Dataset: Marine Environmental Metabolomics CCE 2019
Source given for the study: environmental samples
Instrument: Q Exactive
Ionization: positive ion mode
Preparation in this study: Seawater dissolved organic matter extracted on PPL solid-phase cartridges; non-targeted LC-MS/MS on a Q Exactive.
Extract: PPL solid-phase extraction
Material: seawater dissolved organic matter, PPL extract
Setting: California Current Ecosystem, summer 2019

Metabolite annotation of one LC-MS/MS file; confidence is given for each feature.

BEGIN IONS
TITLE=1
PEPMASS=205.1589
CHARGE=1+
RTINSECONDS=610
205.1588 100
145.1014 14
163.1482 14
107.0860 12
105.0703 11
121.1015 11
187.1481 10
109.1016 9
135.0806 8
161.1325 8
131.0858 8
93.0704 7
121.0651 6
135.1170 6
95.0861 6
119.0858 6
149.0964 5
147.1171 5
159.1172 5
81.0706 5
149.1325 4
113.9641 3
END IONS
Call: Main product ions: 163.1482 C12H19+, 107.0860 C8H11+, 105.0703 C8H9+. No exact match. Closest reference: 5-hydroxyculmorin, CC1(C)C(O)CCC2(C)C3C(O)CC2(C)C(O)C31 ([M+H-2H2O]+ 219.1743), shifted by -14.0157 (-CH2). Ion formula C14H21O+.

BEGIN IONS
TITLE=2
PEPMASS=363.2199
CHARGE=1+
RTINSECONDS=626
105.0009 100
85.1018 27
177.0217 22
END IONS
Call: Peaks explained: 177.0217 C6H9O4S+, 105.0009 C3H5O2S+, 85.1018 C6H13+. Ion C18H35O5S+, likely [M+H]+ of C18H34O5S; structure open. Likely class: Carboxylic acids and derivatives. (p = 0.95).
Possible structures for C18H34O5S [M+H]+ (probability): CCCCCCCCCCCCOC(=O)CCS(=O)CCC(=O)O (in silico) 0.12; not listed 0.88

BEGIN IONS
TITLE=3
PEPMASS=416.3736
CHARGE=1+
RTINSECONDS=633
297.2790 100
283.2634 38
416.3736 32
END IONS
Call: Ion formula C24H50NO4+; adduct and structure open. Likely class: Fatty Acyls. (p = 0.98)

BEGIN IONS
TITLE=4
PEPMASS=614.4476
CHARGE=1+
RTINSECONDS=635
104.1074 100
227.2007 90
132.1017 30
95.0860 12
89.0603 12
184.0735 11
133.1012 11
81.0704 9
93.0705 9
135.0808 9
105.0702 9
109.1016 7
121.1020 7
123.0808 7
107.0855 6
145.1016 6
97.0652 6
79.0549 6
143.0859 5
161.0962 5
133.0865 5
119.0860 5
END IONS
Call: Main product ions: 227.2007 C14H27O2+, 95.0860 C7H11+. Ion formula C30H64NO11+; adduct and structure open. (p = 0.94)

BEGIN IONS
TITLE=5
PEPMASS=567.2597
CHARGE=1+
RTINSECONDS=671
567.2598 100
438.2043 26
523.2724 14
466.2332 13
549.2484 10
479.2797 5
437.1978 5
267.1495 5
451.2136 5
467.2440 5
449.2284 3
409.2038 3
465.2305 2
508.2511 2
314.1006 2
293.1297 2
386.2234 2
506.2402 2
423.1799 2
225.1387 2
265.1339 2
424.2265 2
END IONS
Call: Main product ions: 549.2484 C26H30FN10O3+, 523.2724 C25H32FN10O2+, 438.2043 C25H24N7O+. Ion C26H32FN10O4+; neutral C26H31FN10O4, RDBE 16; structure open.

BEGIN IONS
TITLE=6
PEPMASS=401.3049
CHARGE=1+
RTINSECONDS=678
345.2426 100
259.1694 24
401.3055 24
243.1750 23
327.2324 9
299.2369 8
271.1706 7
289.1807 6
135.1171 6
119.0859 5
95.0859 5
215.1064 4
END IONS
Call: Fragment formulas: 345.2426 C22H33O3+, 327.2324 C22H31O2+, 259.1694 C17H23O2+, 243.1750 C17H23O+. Ion formula C26H41O3+; adduct and structure open. (p = 0.99)
